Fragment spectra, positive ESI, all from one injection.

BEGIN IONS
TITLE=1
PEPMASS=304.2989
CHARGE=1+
304.2991 100 precursor
213.2406 1
212.2372 28 C14H30N+ (C7H8 lost)
92.0575 2
91.0542 48 C7H7+
58.0656 18 C3H8N+
END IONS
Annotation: Benzododecinium, CCCCCCCCCCCC[N+](C)(C)Cc1ccccc1 or a close isomer (C21H38N, [M]+). Class: Benzene and substituted derivatives. It comes off at 4.3 min.
Ranked candidates for C21H38N [M]+: 0.97 Benzododecinium, CCCCCCCCCCCC[N+](C)(C)Cc1ccccc1; 0.03 other

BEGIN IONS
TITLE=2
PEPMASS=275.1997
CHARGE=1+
275.2001 100 precursor
257.1900 7 C18H25O+ (H2O lost)
219.1748 19 C15H23O+ (C3H4O lost)
159.1173 16 C12H15+
147.1167 23 C11H15+
145.1011 13 C11H13+
133.1010 27 C10H13+
119.0858 30 C9H11+
117.0697 6 C9H9+
105.0698 32 C8H9+
95.0856 6 C7H11+
91.0545 13 C7H7+
81.0703 7 C6H9+
67.0546 7 C5H7+
END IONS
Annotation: Ion formula C18H27O2+; adduct and structure open. It comes off at 4.3 min.

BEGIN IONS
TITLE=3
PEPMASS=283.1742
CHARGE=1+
283.1762 3 precursor
243.1362 11
239.1491 14 C10H23O6+ (C2H4O lost)
177.1123 9 C8H17O4+
133.0858 55 C6H13O3+
107.0699 3
95.0855 3
89.0597 100 C4H9O2+
87.0441 13 C4H7O2+
83.0859 3
81.0700 3
80.9480 2
73.0286 15
57.0704 3
END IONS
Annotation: [M+H]+ of C12H26O7. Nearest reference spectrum Hexaethylene glycol, OCCOCCOCCOCCOCCOCCO; the fit is partial, so an isomer is as likely. It comes off at 4.3 min.

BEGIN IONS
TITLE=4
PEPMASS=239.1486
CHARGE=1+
239.1496 7 precursor
195.1223 9 C8H19O5+ (C2H4O lost)
177.1116 3
151.0966 3
133.0859 33 C6H13O3+
107.0702 3
89.0597 100 C4H9O2+
87.0442 6 C4H7O2+
73.0287 15 C3H5O2+
57.0702 4 C4H9+
END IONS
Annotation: Ion formula C10H23O6+; adduct and structure open. Class: Organooxygen compounds. Possibly formed in the source. It comes off at 4.3 min.

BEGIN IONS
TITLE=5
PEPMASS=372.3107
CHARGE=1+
355.1958 6
331.1877 15
327.2008 14
309.2421 6 C19H33O3+ (C2H9NO lost)
277.2162 4 C18H29O2+ (C3H13NO2 lost)
177.1126 12
134.0897 5
133.0861 53
109.1012 4 C8H13+
90.9768 4
90.0632 4
89.0598 100
81.0701 4 C6H9+
73.0287 68 C3H5O2+
END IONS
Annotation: Ion C21H42NO4+, likely [M+NH4]+ of C21H38O4; structure open. It comes off at 4.3 min.

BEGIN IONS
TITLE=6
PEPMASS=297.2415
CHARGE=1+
279.2310 100 C18H31O2+ (H2O lost)
265.1797 34
232.9282 35
149.1327 40 C11H17+
135.1169 33 C10H15+
121.1009 45 C9H13+
109.1010 64 C8H13+
95.0856 77 C7H11+
87.0441 62 C4H7O2+
83.0856 37 C6H11+
81.0700 59 C6H9+
69.0702 34 C5H9+
67.0546 35 C5H7+
57.0703 48 C4H9+
END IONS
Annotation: Ion formula C18H33O3+; adduct and structure open. It comes off at 4.3 min.

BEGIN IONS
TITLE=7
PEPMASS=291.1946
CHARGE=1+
291.1951 100 precursor
245.1896 23 C17H25O+ (CH2O2 lost)
221.1176 16 C13H17O3+ (C5H10 lost)
207.1015 44 C12H15O3+ (C6H12 lost)
175.1116 52 C12H15O+
169.0859 68 C9H13O3+
167.0703 36 C9H11O3+
161.0961 33 C11H13O+
147.1168 32 C11H15+
133.1010 16 C10H13+
123.0803 93 C8H11O+
109.0647 14 C7H9O+
95.0855 54 C7H11+
81.0700 15 C6H9+
END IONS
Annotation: Ion formula C18H27O3+; adduct and structure open. It comes off at 4.4 min.

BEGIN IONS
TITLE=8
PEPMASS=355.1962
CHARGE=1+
313.2558 15
312.2528 35
308.8998 21
242.1384 18
224.1290 14
201.1310 19
200.1281 49
183.1023 8 C10H15O3+
182.1180 46
177.1121 12 C8H17O4+
133.0860 57 C6H13O3+
89.0597 93 C4H9O2+
73.0286 100 C3H5O2+
71.0858 16 C5H11+
END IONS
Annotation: Ion C15H31O9+, likely [M+H]+ of C15H30O9; structure open. It comes off at 4.4 min.
Ranked candidates for C15H30O9 [M+H]+: 0.18 O=C(O)CCOCCOCCOCCOCCOCCOCCO; 0.82 other

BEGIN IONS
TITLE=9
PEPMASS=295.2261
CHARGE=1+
295.2260 37 precursor
277.2162 100 C18H29O2+ (H2O lost)
135.1167 35 C10H15+
133.1011 31 C10H13+
121.1013 37 C9H13+
107.0856 29 C8H11+
99.0805 40 C6H11O+
95.0854 48 C7H11+
93.0700 36 C7H9+
81.0700 53 C6H9+
71.0860 42 C5H11+
69.0703 32 C5H9+
67.0546 56 C5H7+
57.0704 31 C4H9+
END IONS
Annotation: Ion formula C18H31O3+; adduct and structure open. It comes off at 4.4 min.

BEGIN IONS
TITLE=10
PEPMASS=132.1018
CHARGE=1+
132.1017 2 precursor
117.9595 2
115.9640 5
98.0174 3
98.0072 9
97.0095 18
89.0019 14
88.0042 23
87.0997 3
86.0965 100 C5H12N+ (CH2O2 lost)
69.0701 4 C5H9+ (CH5NO2 lost)
END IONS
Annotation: Ion C6H14NO2+, likely [M+H]+ of C6H13NO2; structure open. Class: Carboxylic acids and derivatives. It comes off at 4.4 min.
Ranked candidates for C6H13NO2 [M+H]+: 0.13 Leucine, CC(C)CC(N)C(=O)O; 0.06 Isoleucine, CCC(C)C(N)C(=O)O; 0.04 Norleucine, CCCCC(N)C(=O)O; 0.77 other

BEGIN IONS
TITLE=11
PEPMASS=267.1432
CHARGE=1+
239.1491 16 C10H23O6+ (CO lost)
235.1710 5
195.1229 6 C8H19O5+ (C3H4O2 lost)
193.0867 5
133.0857 36 C6H13O3+
121.1009 4 C9H13+
109.1012 5 C8H13+
98.9841 27
95.0856 4
89.0597 84 C4H9O2+
87.0444 22 C4H7O2+
81.0699 6 C6H9+
80.9480 13
73.0286 100 C3H5O2+
END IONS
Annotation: Ion C11H23O7+, likely [M+H]+ of C11H22O7; structure open. It comes off at 4.5 min.
Ranked candidates for C11H22O7 [M+H]+: 0.21 O=COCCOCCOCCOCCOCCO (in silico); 0.79 other

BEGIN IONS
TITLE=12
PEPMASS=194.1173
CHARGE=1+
194.1174 100 precursor
136.0474 2
135.0440 52 C8H7O2+ (C3H9N lost)
133.0857 4
111.9683 2
107.0491 2
89.0597 16
87.0441 2
81.0701 1
58.0655 15 C3H8N+
END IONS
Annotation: Ion formula C11H16NO2+; adduct and structure open. It comes off at 4.6 min.
Ranked candidates for C11H16NO2 [M]+: 0.15 (4-carboxyphenyl)methyl-trimethylazanium, C[N+](C)(C)Cc1ccc(C(=O)O)cc1; 0.85 other

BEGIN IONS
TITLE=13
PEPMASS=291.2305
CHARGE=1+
291.2326 94 precursor
149.1321 55 C11H17+
147.1168 25 C11H15+
135.1169 95 C10H15+
133.1013 36 C10H13+
121.1012 86 C9H13+
109.1012 30 C8H13+
107.0853 63 C8H11+
95.0857 46 C7H11+
93.0698 100 C7H9+
81.0700 55 C6H9+
79.0544 60 C6H7+
67.0547 32 C5H7+
55.0548 24 C4H7+
END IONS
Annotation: Ion formula C19H31O2+; adduct and structure open. Class: Fatty Acyls. It comes off at 4.6 min.

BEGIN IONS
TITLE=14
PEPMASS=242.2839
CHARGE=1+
242.2841 100 precursor
177.9799 2
160.9649 1
159.9696 2
104.9494 1
85.1012 14 C6H13+
80.9479 1
79.9676 1
71.0858 25 C5H11+
57.0703 32 C4H9+
END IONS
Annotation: Ion formula C16H36N+; adduct and structure open. Class: Organonitrogen compounds. It comes off at 4.6 min.

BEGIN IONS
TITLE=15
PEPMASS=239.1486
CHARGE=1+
239.1491 7 precursor
223.1185 2
195.1232 9 C8H19O5+ (C2H4O lost)
177.1125 3
133.0858 41 C6H13O3+
107.0705 2
89.0597 100 C4H9O2+
87.0443 7 C4H7O2+
73.0286 21 C3H5O2+
END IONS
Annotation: Ion formula C10H23O6+; adduct and structure open. Class: Organooxygen compounds. Possibly formed in the source. It comes off at 4.6 min.

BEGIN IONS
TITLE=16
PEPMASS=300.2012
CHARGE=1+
283.1738 38 C12H27O7+ (NH3 lost)
282.2812 2
195.1219 2
177.1121 17
133.0858 55 C6H13O3+ (*CCOCCOCCO)
109.1014 3
107.0860 3
97.1016 5 C7H13+
95.0853 5 C7H11+
89.0597 100 C4H9O2+ (*CCOCCO)
83.0861 3
81.0701 3
57.0703 2
END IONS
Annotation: C12H26O7, seen as [M+NH4]+; assigned to Hexaethylene glycol, OCCOCCOCCOCCOCCOCCO. Class: Organooxygen compounds. It comes off at 4.8 min.
Ranked candidates for C12H26O7 [M+NH4]+: 0.93 Hexaethylene glycol, OCCOCCOCCOCCOCCOCCO; 0.07 other

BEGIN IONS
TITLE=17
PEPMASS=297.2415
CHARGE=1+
279.2315 38 C18H31O2+ (H2O lost)
233.2262 73 C17H29+ (CH2O2 + H2O lost)
167.1431 36 C11H19O+
149.1324 38 C11H17+
135.1167 66 C10H15+
121.1012 97 C9H13+
109.1010 41 C8H13+
107.0857 45 C8H11+
95.0855 94 C7H11+
93.0699 36 C7H9+
83.0856 58 C6H11+
81.0700 100 C6H9+
69.0701 48 C5H9+
67.0546 48 C5H7+
END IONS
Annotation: Ion formula C18H33O3+; adduct and structure open. It comes off at 4.8 min.

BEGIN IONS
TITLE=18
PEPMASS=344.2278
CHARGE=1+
327.2005 36 C14H31O8+ (NH3 lost)
177.1126 16 C8H17O4+ (*CCOCCOCCOCCO)
153.0734 7
135.1164 11 C10H15+
133.0859 71 C6H13O3+ (*CCOCCOCCO)
125.0962 6 C8H13O+
121.1011 5 C9H13+
93.0698 6 C7H9+
90.0550 13
89.0598 100 C4H9O2+ (*CCOCCO)
82.9451 7
81.0702 5 C6H9+
80.9480 16
67.0546 5 C5H7+
END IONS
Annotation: C14H30O8, seen as [M+NH4]+; assigned to heptaethylene glycol, OCCOCCOCCOCCOCCOCCOCCO. Class: Organooxygen compounds. It comes off at 4.8 min.
Ranked candidates for C14H30O8 [M+NH4]+: 0.91 heptaethylene glycol, OCCOCCOCCOCCOCCOCCOCCO; 0.09 other

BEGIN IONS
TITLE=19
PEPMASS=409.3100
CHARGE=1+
409.3102 59 precursor
391.3007 55 C28H39O+ (H2O lost)
381.3148 40 C27H41O+ (CO lost)
183.1161 23 C14H15+
171.1168 14 C13H15+
131.0857 32 C10H11+
109.1011 13 C8H13+
107.0854 24 C8H11+
95.0855 27 C7H11+
83.0855 42 C6H11+
81.0700 30 C6H9+
80.9480 25
69.0702 100 C5H9+
57.0703 31 C4H9+
END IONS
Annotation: Ion formula C28H41O2+; adduct and structure open. It comes off at 4.8 min.

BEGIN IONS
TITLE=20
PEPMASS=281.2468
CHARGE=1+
141.1273 49 C9H17O+
133.1011 17 C10H13+
123.1169 36 C9H15+
109.1012 35 C8H13+
107.0856 24 C8H11+
97.1012 38 C7H13+
95.0856 49 C7H11+
83.0856 40 C6H11+
81.0700 89 C6H9+
71.0858 100 C5H11+
69.0702 46 C5H9+
67.0546 44 C5H7+
57.0703 95 C4H9+
55.0547 21 C4H7+
END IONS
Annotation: Ion formula C18H33O2+; adduct and structure open. Class: Fatty Acyls. It comes off at 4.9 min.

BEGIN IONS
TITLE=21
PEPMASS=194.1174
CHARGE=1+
194.1175 100 precursor
136.0480 1
135.0441 51 C8H7O2+ (C3H9N lost)
133.0858 3
111.9682 1
107.0492 3 C7H7O+ (C4H9NO lost)
89.0598 14
87.0441 2
58.0656 18 C3H8N+
END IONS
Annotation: Ion formula C11H16NO2+; adduct and structure open. It comes off at 5.0 min.
Ranked candidates for C11H16NO2 [M]+: 0.41 (4-carboxyphenyl)methyl-trimethylazanium, C[N+](C)(C)Cc1ccc(C(=O)O)cc1; 0.59 other

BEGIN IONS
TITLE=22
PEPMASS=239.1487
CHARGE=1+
239.1492 6 precursor
195.1228 16 C8H19O5+ (C2H4O lost)
177.1126 3
151.0968 2
133.0860 39 C6H13O3+
107.0703 5 C4H11O3+
90.9768 3
89.0598 100 C4H9O2+
87.0441 3
80.9483 2
73.0287 22 C3H5O2+
END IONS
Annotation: Ion formula C10H23O6+; adduct and structure open. Class: Organooxygen compounds. Possibly formed in the source. It comes off at 5.0 min.

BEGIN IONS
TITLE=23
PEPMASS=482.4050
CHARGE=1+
465.3797 14 C25H53O7+ (NH3 lost)
283.1746 27 C12H27O7+
221.1382 2
177.1121 16
133.0860 57
99.1170 3
97.1013 3
89.0598 100
85.1013 21 C6H13+
80.9480 8
73.0650 2
73.0288 9 C3H5O2+
71.0858 28 C5H11+
57.0703 28 C4H9+
END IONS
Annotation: Ion C25H56NO7+, likely [M+NH4]+ of C25H52O7; structure open. Class: Organooxygen compounds. It comes off at 5.0 min.
Ranked candidates for C25H52O7 [M+NH4]+: 0.30 CCCCCCCCCCCCCOCCOCCOCCOCCOCCOCCO; 0.11 CC(C)CCCCCCCCCCOCCOCCOCCOCCOCCOCCO; 0.59 other

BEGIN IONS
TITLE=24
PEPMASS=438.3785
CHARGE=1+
421.3521 17 C23H49O6+ (NH3 lost)
239.1492 51 C10H23O6+
195.1241 4
177.1133 14
151.0968 5 C6H15O4+
133.0858 65
99.1169 3
97.1013 5 C7H13+
89.0598 100
85.1014 25 C6H13+
80.9483 11
71.0858 39 C5H11+
69.0703 4
57.0704 36 C4H9+
END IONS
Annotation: Ion C23H52NO6+, likely [M+NH4]+ of C23H48O6; structure open. Class: Organooxygen compounds. It comes off at 5.0 min.
Ranked candidates for C23H48O6 [M+NH4]+: 0.30 2-[2-[2-[2-(2-tridecoxyethoxy)ethoxy]ethoxy]ethoxy]ethanol, CCCCCCCCCCCCCOCCOCCOCCOCCOCCO; 0.70 other

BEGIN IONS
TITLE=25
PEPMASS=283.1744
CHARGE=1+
242.2842 12
239.1485 14 C10H23O6+ (C2H4O lost)
177.1120 8 C8H17O4+
133.0860 44 C6H13O3+
107.0699 3
89.0598 100 C4H9O2+
87.0442 8 C4H7O2+
83.0855 2
82.9450 3
80.9479 7
73.0286 17
71.0859 4
69.0702 3
57.0704 6
END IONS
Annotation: Tentative: Hexaethylene glycol (C12H26O7, [M+H]+), OCCOCCOCCOCCOCCOCCO, or a close isomer. Compound class: Organooxygen compounds. Possibly an in-source product of scan 23. It comes off at 5.0 min.

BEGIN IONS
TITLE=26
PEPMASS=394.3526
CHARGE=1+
377.3279 29 C21H45O5+ (NH3 lost)
195.1229 92 C8H19O5+
177.1123 6
151.0970 12 C6H15O4+
133.0859 51
107.0702 7 C4H11O3+
89.0597 100
85.1013 23 C6H13+
83.0860 5 C6H11+
82.9452 6
80.9479 23
71.0860 40 C5H11+
69.0702 4
57.0704 42 C4H9+
END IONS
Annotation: Ion C21H48NO5+, likely [M+NH4]+ of C21H44O5; structure open. Class: Organooxygen compounds. It comes off at 5.0 min.
Ranked candidates for C21H44O5 [M+NH4]+: 0.30 2-[2-[2-(2-tridecoxyethoxy)ethoxy]ethoxy]ethanol, CCCCCCCCCCCCCOCCOCCOCCOCCO; 0.05 2-[2-[2-[2-(11-methyldodecoxy)ethoxy]ethoxy]ethoxy]ethanol, CC(C)CCCCCCCCCCOCCOCCOCCOCCO; 0.65 other

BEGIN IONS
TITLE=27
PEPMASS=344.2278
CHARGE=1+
327.2007 35 C14H31O8+ (NH3 lost)
288.1809 16
177.1123 16 C8H17O4+ (*CCOCCOCCOCCO)
133.0860 65 C6H13O3+ (*CCOCCOCCO)
123.1170 3
105.0331 3
90.9766 10
89.0598 100 C4H9O2+ (*CCOCCO)
87.0442 3
82.9450 14
81.0697 3
80.9481 21
74.0603 11
59.0607 3
END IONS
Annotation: C14H30O8, seen as [M+NH4]+; assigned to heptaethylene glycol, OCCOCCOCCOCCOCCOCCOCCO. Class: Organooxygen compounds. It comes off at 5.0 min.
Ranked candidates for C14H30O8 [M+NH4]+: 0.92 heptaethylene glycol, OCCOCCOCCOCCOCCOCCOCCO; 0.08 other

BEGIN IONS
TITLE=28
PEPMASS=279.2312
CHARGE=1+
279.2316 37 precursor
149.0232 27
137.1323 15 C10H17+
135.1169 9 C10H15+
123.1169 37 C9H15+
121.1013 9 C9H13+
109.1012 59 C8H13+
95.0856 87 C7H11+
83.0858 9 C6H11+
81.0700 100 C6H9+
80.9479 12
69.0701 12 C5H9+
67.0546 67 C5H7+
57.0704 7 C4H9+
END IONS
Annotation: Ion formula C18H31O2+; adduct and structure open. Class: Fatty Acyls. It comes off at 5.1 min.

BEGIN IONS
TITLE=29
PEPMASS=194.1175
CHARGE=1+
194.1174 100 precursor
152.0816 1
136.0477 2
135.0912 1
135.0441 53 C8H7O2+ (C3H9N lost)
133.0864 3
107.0489 2 C7H7O+ (C4H9NO lost)
89.0598 13
58.0656 18 C3H8N+
END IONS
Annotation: Ion formula C11H16NO2+; adduct and structure open. It comes off at 5.2 min.
Ranked candidates for C11H16NO2 [M]+: 0.41 (4-carboxyphenyl)methyl-trimethylazanium, C[N+](C)(C)Cc1ccc(C(=O)O)cc1; 0.59 other

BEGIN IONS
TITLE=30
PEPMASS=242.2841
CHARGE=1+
242.2842 100 precursor
199.0333 4
191.0146 4
154.8950 4
85.1014 20 C6H13+
71.0860 34 C5H11+
57.0704 40 C4H9+
55.9829 3
END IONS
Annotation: Ion formula C16H36N+; adduct and structure open. Class: Organonitrogen compounds. It comes off at 5.2 min.

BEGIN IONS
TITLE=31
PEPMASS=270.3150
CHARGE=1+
270.3152 100 precursor
247.0287 3
186.9571 3
124.0875 3
121.1012 3
95.0859 4
85.1012 18 C6H13+
82.9450 15
80.9481 26
71.0860 29 C5H11+
57.0704 45 C4H9+
END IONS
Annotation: Ion formula C18H40N+; adduct and structure open. Class: Organonitrogen compounds. It comes off at 5.2 min.

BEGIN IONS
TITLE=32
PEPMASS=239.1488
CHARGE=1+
239.1494 7 precursor
195.1228 18 C8H19O5+ (C2H4O lost)
177.1124 2
133.0859 35 C6H13O3+
107.0701 3
90.9768 4
89.0598 100 C4H9O2+
87.0441 6 C4H7O2+
80.9480 6
73.0287 25 C3H5O2+
END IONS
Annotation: Ion formula C10H23O6+; adduct and structure open. Class: Organooxygen compounds. Possibly formed in the source. It comes off at 5.2 min.

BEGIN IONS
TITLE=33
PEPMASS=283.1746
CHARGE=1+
283.1739 2 precursor
242.2838 14
239.1489 20 C10H23O6+ (C2H4O lost)
177.1126 11 C8H17O4+
133.0860 53 C6H13O3+
95.0859 3
89.0597 100 C4H9O2+
87.0442 11 C4H7O2+
82.9452 8
80.9480 8
73.0286 19
71.0860 3
69.0701 2
57.0705 3
END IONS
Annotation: [M+H]+ of C12H26O7. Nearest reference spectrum Hexaethylene glycol, OCCOCCOCCOCCOCCOCCO; the fit is partial, so an isomer is as likely. Class: Organooxygen compounds. It comes off at 5.2 min.

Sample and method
Source given for the study: environmental samples
Instrument: Q Exactive
Preparation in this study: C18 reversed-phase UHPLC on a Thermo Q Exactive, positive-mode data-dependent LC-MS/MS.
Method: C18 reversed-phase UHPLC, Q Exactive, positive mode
Study: EMP 500 Metabolomics
